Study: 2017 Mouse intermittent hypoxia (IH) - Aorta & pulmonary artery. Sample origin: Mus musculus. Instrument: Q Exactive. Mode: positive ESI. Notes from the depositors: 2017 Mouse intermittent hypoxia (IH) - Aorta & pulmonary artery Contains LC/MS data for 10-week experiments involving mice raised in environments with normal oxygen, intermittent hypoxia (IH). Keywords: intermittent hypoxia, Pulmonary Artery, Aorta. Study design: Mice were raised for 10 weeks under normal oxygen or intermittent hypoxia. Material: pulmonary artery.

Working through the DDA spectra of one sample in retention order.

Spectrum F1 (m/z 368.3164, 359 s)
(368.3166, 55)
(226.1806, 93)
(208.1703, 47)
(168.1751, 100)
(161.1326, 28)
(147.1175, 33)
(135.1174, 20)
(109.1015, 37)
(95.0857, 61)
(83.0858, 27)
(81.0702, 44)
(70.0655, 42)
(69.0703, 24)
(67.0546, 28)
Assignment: Tentative composition C22H42NO3+.
Peak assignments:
  368.3166 precursor
  226.1806 C13H24NO2+
  208.1703 C13H22NO+
  168.1751 C11H22N+
  161.1326 C12H17+
  147.1175 C11H15+
  135.1174 C10H15+
  109.1015 C8H13+
  95.0857 C7H11+
  83.0858 C6H11+
  81.0702 C6H9+
  70.0655 C4H8N+
  69.0703 C5H9+
  67.0546 C5H7+

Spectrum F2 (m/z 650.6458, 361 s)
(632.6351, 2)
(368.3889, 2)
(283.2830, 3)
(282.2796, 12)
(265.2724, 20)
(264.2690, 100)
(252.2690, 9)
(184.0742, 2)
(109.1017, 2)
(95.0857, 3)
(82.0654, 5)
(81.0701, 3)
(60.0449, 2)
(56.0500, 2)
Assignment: Lipid: Cer 18:1;O2/24:0 (C42H83NO3, [M+H]+).
Peak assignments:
  282.2796 C18H36NO+
  264.2690 C18H34N+
  252.2690 C17H34N+
  82.0654 C5H8N+

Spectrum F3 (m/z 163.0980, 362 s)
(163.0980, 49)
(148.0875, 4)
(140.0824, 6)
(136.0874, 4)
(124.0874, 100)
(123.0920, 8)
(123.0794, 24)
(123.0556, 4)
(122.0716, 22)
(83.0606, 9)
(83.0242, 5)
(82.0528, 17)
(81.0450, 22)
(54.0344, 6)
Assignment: The ion is C8H11N4+.
Peak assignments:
  163.0980 precursor
  136.0874 C7H10N3+ (HCN lost)
  124.0874 C6H10N3+ (C2HN lost)
  123.0920 C7H11N2+ (CN2 lost)
  123.0794 C6H9N3+•
  122.0716 C6H8N3+ (C2H3N lost)
  83.0606 C4H7N2+ (C4H4N2 lost)
  81.0450 C4H5N2+ (C4H6N2 lost)
  54.0344 C3H4N+

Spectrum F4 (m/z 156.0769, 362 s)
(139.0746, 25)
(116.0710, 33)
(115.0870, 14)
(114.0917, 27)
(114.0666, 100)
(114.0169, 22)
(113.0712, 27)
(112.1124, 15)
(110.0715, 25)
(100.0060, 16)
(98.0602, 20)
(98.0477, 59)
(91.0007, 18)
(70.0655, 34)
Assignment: The ion is C6H10N3O2+.
Peak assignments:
  139.0746 C6H9N3O+•
  116.0710 C5H10NO2+ (CN2 lost)
  114.0666 C4H8N3O+ (C2H2O lost)
  113.0712 C5H9N2O+ (HNCO lost)
  110.0715 C5H8N3+ (CH2O2 lost)
  98.0602 C5H8NO+ (CH2N2O lost)
  70.0655 C4H8N+ (C2H2N2O2 lost)

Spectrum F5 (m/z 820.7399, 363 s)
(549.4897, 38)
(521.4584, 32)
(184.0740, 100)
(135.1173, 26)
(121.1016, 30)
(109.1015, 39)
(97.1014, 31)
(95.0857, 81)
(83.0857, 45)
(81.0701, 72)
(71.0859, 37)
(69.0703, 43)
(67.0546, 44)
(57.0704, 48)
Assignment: Precursor ion composition C51H98NO6+; no structure assigned.
Peak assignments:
  549.4897 C35H65O4+
  521.4584 C33H61O4+
  184.0740 C9H12O4+•
  135.1173 C10H15+
  121.1016 C9H13+
  109.1015 C8H13+
  97.1014 C7H13+
  95.0857 C7H11+
  83.0857 C6H11+
  81.0701 C6H9+
  71.0859 C5H11+
  69.0703 C5H9+
  67.0546 C5H7+
  57.0704 C4H9+

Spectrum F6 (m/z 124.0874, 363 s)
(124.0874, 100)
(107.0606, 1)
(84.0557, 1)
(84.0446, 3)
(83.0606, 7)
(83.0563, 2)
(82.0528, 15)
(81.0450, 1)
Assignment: The ion is C6H10N3+.
Peak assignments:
  124.0874 precursor
  107.0606 C6H7N2+ (NH3 lost)
  84.0557 C3H6N3+ (C3H4 lost)
  83.0606 C4H7N2+ (C2H3N lost)
  81.0450 C4H5N2+ (C2H5N lost)

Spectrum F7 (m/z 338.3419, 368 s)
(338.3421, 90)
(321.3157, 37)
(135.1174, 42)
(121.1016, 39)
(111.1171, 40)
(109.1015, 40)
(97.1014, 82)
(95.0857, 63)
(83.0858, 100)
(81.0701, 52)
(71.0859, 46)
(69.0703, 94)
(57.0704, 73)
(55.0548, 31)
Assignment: [M+H]+ of FA 22:1 amide, C22H43NO; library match, given at the level the spectrum supports.
Peak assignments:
  338.3421 precursor
  321.3157 C22H41O+ (NH3 lost)
  135.1174 C10H15+
  121.1016 C9H13+
  111.1171 C8H15+
  109.1015 C8H13+
  97.1014 C7H13+
  95.0857 C7H11+
  83.0858 C6H11+
  81.0701 C6H9+
  71.0859 C5H11+
  69.0703 C5H9+
  57.0704 C4H9+
  55.0548 C4H7+

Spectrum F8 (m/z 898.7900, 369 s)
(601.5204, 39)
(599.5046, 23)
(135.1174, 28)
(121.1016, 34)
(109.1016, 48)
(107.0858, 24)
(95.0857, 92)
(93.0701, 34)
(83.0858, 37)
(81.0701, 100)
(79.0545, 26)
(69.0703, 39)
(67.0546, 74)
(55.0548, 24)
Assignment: [M+NH4]+ of TG 54:5, C57H100O6 (rule-based lipid annotation).
Peak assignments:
  601.5204 C39H69O4+
  599.5046 C39H67O4+
  135.1174 C10H15+
  121.1016 C9H13+
  109.1016 C8H13+
  107.0858 C8H11+
  95.0857 C7H11+
  93.0701 C7H9+
  83.0858 C6H11+
  81.0701 C6H9+
  79.0545 C6H7+
  69.0703 C5H9+
  67.0546 C5H7+
  55.0548 C4H7+

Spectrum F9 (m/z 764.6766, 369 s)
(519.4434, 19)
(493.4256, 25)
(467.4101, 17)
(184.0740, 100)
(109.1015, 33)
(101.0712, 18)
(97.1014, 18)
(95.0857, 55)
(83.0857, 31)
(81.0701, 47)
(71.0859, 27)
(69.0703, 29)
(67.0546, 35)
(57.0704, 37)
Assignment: Precursor ion composition C47H90NO6+; no structure assigned.
Peak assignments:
  519.4434 C33H59O4+
  493.4256 C31H57O4+
  467.4101 C29H55O4+
  184.0740 C9H12O4+•
  109.1015 C8H13+
  97.1014 C7H13+
  95.0857 C7H11+
  83.0857 C6H11+
  81.0701 C6H9+
  71.0859 C5H11+
  69.0703 C5H9+
  67.0546 C5H7+
  57.0704 C4H9+

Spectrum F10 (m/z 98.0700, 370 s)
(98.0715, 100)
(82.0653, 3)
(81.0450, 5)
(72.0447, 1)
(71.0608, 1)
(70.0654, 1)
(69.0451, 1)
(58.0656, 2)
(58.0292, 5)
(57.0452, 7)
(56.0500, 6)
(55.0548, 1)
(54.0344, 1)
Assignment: The ion is C4H8N3+.
Peak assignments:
  98.0715 precursor
  81.0450 C4H5N2+ (NH3 lost)
  71.0608 C3H7N2+ (HCN lost)
  69.0451 C3H5N2+ (CH3N lost)
  58.0656 C3H8N+ (CN2 lost)
  57.0452 C2H5N2+ (C2H3N lost)
  56.0500 C3H6N+ (CH2N2 lost)
  54.0344 C3H4N+ (CH4N2 lost)

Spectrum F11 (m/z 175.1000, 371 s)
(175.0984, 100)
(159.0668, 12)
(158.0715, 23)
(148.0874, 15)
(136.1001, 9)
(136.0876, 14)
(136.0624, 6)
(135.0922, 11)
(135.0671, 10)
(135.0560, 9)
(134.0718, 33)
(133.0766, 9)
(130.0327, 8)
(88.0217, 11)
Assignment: The ion is C9H11N4+.
Peak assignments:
  175.0984 precursor
  159.0668 C8H7N4+ (CH4 lost)
  158.0715 C9H8N3+ (NH3 lost)
  148.0874 C8H10N3+ (HCN lost)
  136.0876 C7H10N3+ (C2HN lost)
  135.0922 C8H11N2+ (CN2 lost)
  135.0671 C6H7N4+ (C3H4 lost)
  134.0718 C7H8N3+ (C2H3N lost)
  133.0766 C8H9N2+ (CH2N2 lost)

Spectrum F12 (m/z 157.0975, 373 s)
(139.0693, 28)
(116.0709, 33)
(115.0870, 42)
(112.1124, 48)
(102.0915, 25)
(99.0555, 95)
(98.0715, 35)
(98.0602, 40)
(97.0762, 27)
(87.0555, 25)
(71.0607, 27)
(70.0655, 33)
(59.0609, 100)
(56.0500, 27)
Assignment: The ion is C7H13N2O2+.
Peak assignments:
  116.0709 C5H10NO2+ (C2H3N lost)
  115.0870 C5H11N2O+ (C2H2O lost)
  102.0915 C5H12NO+ (C2HNO lost)
  99.0555 C4H7N2O+ (C3H6O lost)
  98.0602 C5H8NO+ (C2H5NO lost)
  97.0762 C5H9N2+ (C2H4O2 lost)
  87.0555 C3H7N2O+ (C4H6O lost)
  71.0607 C3H7N2+ (C4H6O2 lost)
  70.0655 C4H8N+ (C3H5NO2 lost)
  59.0609 C2H7N2+ (C5H6O2 lost)
  56.0500 C3H6N+

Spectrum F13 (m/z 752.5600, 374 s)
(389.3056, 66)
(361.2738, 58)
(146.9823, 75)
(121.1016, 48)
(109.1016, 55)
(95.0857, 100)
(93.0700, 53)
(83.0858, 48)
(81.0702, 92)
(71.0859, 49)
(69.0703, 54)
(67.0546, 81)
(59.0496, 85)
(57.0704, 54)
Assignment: The ion is C43H79NO7P+.
Peak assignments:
  389.3056 C25H41O3+
  361.2738 C23H37O3+
  121.1016 C9H13+
  109.1016 C8H13+
  95.0857 C7H11+
  93.0700 C7H9+
  83.0858 C6H11+
  81.0702 C6H9+
  71.0859 C5H11+
  69.0703 C5H9+
  67.0546 C5H7+
  59.0496 C3H7O+
  57.0704 C4H9+

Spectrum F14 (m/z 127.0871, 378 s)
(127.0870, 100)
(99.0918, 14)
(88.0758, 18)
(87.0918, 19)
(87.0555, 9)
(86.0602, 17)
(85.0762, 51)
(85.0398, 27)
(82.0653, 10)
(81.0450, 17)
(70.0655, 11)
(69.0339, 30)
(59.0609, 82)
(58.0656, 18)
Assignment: The ion is C6H11N2O+.
Peak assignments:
  127.0870 precursor
  99.0918 C5H11N2+ (CO lost)
  88.0758 C4H10NO+ (C2HN lost)
  87.0555 C3H7N2O+ (C3H4 lost)
  86.0602 C4H8NO+ (C2H3N lost)
  85.0762 C4H9N2+ (C2H2O lost)
  85.0398 C3H5N2O+ (C3H6 lost)
  82.0653 C5H8N+ (CH3NO lost)
  81.0450 C4H5N2+ (C2H6O lost)
  70.0655 C4H8N+ (C2H3NO lost)
  69.0339 C4H5O+ (C2H6N2 lost)
  59.0609 C2H7N2+ (C4H4O lost)
  58.0656 C3H8N+ (C3H3NO lost)

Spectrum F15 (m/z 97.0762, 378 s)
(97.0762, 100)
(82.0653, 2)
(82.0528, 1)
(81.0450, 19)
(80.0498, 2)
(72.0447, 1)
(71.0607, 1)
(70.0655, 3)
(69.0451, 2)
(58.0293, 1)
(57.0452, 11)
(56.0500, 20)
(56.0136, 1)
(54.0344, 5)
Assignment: The ion is C5H9N2+.
Peak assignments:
  97.0762 precursor
  81.0450 C4H5N2+ (CH4 lost)
  80.0498 C5H6N+ (NH3 lost)
  71.0607 C3H7N2+ (C2H2 lost)
  70.0655 C4H8N+ (HCN lost)
  69.0451 C3H5N2+ (C2H4 lost)
  57.0452 C2H5N2+ (C3H4 lost)
  56.0500 C3H6N+ (C2H3N lost)
  54.0344 C3H4N+ (C2H5N lost)

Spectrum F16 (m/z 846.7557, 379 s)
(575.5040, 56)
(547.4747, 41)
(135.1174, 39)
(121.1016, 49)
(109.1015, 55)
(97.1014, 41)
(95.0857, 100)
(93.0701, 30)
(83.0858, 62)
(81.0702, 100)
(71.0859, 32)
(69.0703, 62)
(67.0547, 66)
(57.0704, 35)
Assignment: triacylglycerol; TG 50:3; C53H96O6; [M+NH4]+. Only the total of carbons and double bonds is known.
Peak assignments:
  575.5040 C37H67O4+
  547.4747 C35H63O4+
  135.1174 C10H15+
  121.1016 C9H13+
  109.1015 C8H13+
  97.1014 C7H13+
  95.0857 C7H11+
  93.0701 C7H9+
  83.0858 C6H11+
  81.0702 C6H9+
  71.0859 C5H11+
  69.0703 C5H9+
  67.0547 C5H7+
  57.0704 C4H9+

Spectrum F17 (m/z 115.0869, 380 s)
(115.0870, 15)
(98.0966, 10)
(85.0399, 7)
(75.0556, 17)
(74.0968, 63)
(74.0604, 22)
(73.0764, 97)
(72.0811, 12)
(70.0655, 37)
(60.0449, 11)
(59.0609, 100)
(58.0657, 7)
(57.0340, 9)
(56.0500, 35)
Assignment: Ion C5H11N2O+, likely [M+H]+ of C5H10N2O; structure open.
Peak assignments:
  115.0870 precursor
  85.0399 C3H5N2O+ (C2H6 lost)
  75.0556 C2H7N2O+ (C3H4 lost)
  74.0604 C3H8NO+ (C2H3N lost)
  73.0764 C3H9N2+ (C2H2O lost)
  72.0811 C4H10N+ (HNCO lost)
  70.0655 C4H8N+ (CH3NO lost)
  60.0449 C2H6NO+ (C3H5N lost)
  59.0609 C2H7N2+ (C3H4O lost)
  58.0657 C3H8N+ (C2H3NO lost)
  57.0340 C3H5O+ (C2H6N2 lost)
  56.0500 C3H6N+ (C2H5NO lost)

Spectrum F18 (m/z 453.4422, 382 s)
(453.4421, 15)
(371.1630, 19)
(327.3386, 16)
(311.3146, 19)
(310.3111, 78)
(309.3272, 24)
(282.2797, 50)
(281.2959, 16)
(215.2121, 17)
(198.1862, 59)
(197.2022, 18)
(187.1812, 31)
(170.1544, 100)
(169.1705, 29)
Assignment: Ion C28H57N2O2+, likely [M+H]+ of C28H56N2O2; structure open.
Peak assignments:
  453.4421 precursor
  327.3386 C20H43N2O+
  310.3111 C20H40NO+
  309.3272 C20H41N2+
  282.2797 C18H36NO+
  281.2959 C18H37N2+
  215.2121 C12H27N2O+
  198.1862 C12H24NO+
  197.2022 C12H25N2+
  187.1812 C10H23N2O+
  170.1544 C10H20NO+
  169.1705 C10H21N2+
Ranked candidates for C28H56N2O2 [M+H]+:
  48% N-[2-(octanoylamino)ethyl]octadecanamide, CCCCCCCCCCCCCCCCCC(=O)NCCNC(=O)CCCCCCC
  3% CCCCCCCCCCCCCCCC(=O)NCCNC(=O)CCCCCCCCC (in silico)
  49% not listed

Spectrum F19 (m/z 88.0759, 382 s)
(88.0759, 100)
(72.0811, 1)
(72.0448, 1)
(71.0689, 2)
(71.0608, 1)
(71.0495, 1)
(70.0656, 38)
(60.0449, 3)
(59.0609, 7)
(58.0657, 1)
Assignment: Ion C4H10NO+, likely [M+H]+ of C4H9NO; structure open.
Peak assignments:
  88.0759 precursor
  70.0656 C4H8N+ (H2O lost)
  60.0449 C2H6NO+ (C2H4 lost)

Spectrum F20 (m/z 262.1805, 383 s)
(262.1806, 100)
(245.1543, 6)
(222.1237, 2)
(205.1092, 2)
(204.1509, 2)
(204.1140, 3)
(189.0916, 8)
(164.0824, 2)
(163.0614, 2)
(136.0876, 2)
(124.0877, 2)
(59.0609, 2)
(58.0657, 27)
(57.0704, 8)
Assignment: The ion is C16H24NO2+.
Peak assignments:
  262.1806 precursor
  245.1543 C16H21O2+ (NH3 lost)
  204.1140 C13H16O2+•
  189.0916 C12H13O2+ (C4H11N lost)
  58.0657 C3H8N+
  57.0704 C4H9+

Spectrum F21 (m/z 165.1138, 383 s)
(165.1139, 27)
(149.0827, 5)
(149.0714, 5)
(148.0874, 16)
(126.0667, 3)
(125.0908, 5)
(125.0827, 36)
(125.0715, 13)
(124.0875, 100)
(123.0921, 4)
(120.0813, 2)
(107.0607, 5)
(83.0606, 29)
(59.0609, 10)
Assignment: The ion is C8H13N4+.
Peak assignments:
  165.1139 precursor
  149.0827 C7H9N4+ (CH4 lost)
  148.0874 C8H10N3+ (NH3 lost)
  125.0827 C5H9N4+ (C3H4 lost)
  124.0875 C6H10N3+ (C2H3N lost)
  123.0921 C7H11N2+ (CH2N2 lost)
  107.0607 C6H7N2+ (C2H6N2 lost)
  83.0606 C4H7N2+ (C4H6N2 lost)
  59.0609 C2H7N2+

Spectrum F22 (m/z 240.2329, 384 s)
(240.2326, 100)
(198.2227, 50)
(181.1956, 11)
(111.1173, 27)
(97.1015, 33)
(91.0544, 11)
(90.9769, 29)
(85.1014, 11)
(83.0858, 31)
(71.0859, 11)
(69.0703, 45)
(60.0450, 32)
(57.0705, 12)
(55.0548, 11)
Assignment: The ion is C15H30NO+.
Peak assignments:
  240.2326 precursor
  198.2227 C13H28N+ (C2H2O lost)
  181.1956 C13H25+ (C2H5NO lost)
  111.1173 C8H15+
  97.1015 C7H13+
  91.0544 C7H7+
  85.1014 C6H13+
  83.0858 C6H11+
  71.0859 C5H11+
  69.0703 C5H9+
  60.0450 C2H6NO+
  57.0705 C4H9+
  55.0548 C4H7+

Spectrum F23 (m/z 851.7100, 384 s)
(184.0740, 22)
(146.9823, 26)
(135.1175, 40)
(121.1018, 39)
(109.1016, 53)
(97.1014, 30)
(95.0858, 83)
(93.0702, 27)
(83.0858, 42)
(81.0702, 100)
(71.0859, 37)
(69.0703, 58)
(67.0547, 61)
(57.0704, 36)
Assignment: Ion C53H96NaO6+, likely [M+Na]+ of C53H96O6; structure open.
Peak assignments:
  184.0740 C9H12O4+•
  135.1175 C10H15+
  121.1018 C9H13+
  109.1016 C8H13+
  97.1014 C7H13+
  95.0858 C7H11+
  93.0702 C7H9+
  83.0858 C6H11+
  81.0702 C6H9+
  71.0859 C5H11+
  69.0703 C5H9+
  67.0547 C5H7+
  57.0704 C4H9+

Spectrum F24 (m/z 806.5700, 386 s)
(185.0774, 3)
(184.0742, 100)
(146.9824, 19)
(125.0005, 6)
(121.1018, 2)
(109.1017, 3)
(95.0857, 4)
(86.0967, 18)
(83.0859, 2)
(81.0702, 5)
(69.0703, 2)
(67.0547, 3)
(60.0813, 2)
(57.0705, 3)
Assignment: Lipid PC 38:6 (C46H80NO8P, [M+H]+); chains and positions are not fixed.
Peak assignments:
  184.0742 C5H15NO4P+
  125.0005 C2H6O4P+
  95.0857 C7H11+
  86.0967 C5H12N+
  81.0702 C6H9+

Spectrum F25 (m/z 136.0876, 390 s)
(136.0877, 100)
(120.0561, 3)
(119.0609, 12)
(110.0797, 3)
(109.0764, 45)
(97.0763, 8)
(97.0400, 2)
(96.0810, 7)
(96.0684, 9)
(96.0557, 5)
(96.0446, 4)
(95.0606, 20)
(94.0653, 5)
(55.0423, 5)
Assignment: The ion is C7H10N3+.
Peak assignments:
  136.0877 precursor
  120.0561 C6H6N3+ (CH4 lost)
  119.0609 C7H7N2+ (NH3 lost)
  109.0764 C6H9N2+ (HCN lost)
  97.0763 C5H9N2+ (C2HN lost)
  96.0810 C6H10N+ (CN2 lost)
  96.0557 C4H6N3+ (C3H4 lost)
  95.0606 C5H7N2+ (C2H3N lost)
  94.0653 C6H8N+ (CH2N2 lost)

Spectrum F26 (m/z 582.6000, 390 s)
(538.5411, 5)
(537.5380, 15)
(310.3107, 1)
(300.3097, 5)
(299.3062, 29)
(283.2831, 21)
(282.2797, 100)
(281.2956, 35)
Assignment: No confident match or formula.

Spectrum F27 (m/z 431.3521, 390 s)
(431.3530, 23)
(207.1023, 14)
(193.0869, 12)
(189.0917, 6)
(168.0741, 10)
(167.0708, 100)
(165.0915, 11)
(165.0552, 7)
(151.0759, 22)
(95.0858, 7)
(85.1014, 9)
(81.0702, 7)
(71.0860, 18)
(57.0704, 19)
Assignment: The ion is C28H47O3+.
Peak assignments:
  431.3530 precursor
  207.1023 C12H15O3+
  193.0869 C11H13O3+
  189.0917 C12H13O2+
  167.0708 C9H11O3+
  165.0915 C10H13O2+
  165.0552 C9H9O3+
  151.0759 C9H11O2+
  95.0858 C7H11+
  85.1014 C6H13+
  81.0702 C6H9+
  71.0860 C5H11+
  57.0704 C4H9+

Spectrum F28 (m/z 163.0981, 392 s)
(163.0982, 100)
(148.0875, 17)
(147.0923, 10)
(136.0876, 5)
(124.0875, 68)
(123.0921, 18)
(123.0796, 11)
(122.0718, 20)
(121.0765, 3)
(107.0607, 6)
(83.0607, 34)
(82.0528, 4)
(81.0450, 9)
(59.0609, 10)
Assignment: The ion is C8H11N4+.
Peak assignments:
  163.0982 precursor
  136.0876 C7H10N3+ (HCN lost)
  124.0875 C6H10N3+ (C2HN lost)
  123.0921 C7H11N2+ (CN2 lost)
  123.0796 C6H9N3+•
  122.0718 C6H8N3+ (C2H3N lost)
  121.0765 C7H9N2+ (CH2N2 lost)
  107.0607 C6H7N2+ (C2H4N2 lost)
  83.0607 C4H7N2+ (C4H4N2 lost)
  81.0450 C4H5N2+ (C4H6N2 lost)
  59.0609 C2H7N2+

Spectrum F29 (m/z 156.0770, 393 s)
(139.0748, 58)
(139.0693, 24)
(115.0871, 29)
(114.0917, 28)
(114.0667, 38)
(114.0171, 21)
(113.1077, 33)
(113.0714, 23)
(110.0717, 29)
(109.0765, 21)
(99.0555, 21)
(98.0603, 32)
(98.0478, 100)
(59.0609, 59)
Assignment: The ion is C6H10N3O2+.
Peak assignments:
  139.0748 C6H9N3O+•
  114.0667 C4H8N3O+ (C2H2O lost)
  113.0714 C5H9N2O+ (HNCO lost)
  110.0717 C5H8N3+ (CH2O2 lost)
  99.0555 C4H7N2O+ (C2H3NO lost)
  98.0603 C5H8NO+ (CH2N2O lost)
  59.0609 C2H7N2+ (C4H3NO2 lost)

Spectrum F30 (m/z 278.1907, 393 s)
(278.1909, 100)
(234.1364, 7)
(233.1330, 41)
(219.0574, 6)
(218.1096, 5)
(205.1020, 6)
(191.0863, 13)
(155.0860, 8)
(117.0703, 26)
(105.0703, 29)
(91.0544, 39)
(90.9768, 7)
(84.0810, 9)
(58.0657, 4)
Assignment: The ion is C20H24N+.
Peak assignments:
  278.1909 precursor
  233.1330 C18H17+ (C2H7N lost)
  218.1096 C17H14+•
  205.1020 C16H13+ (C4H11N lost)
  191.0863 C15H11+ (C5H13N lost)
  155.0860 C12H11+
  117.0703 C9H9+
  105.0703 C8H9+
  91.0544 C7H7+
  84.0810 C5H10N+
  58.0657 C3H8N+
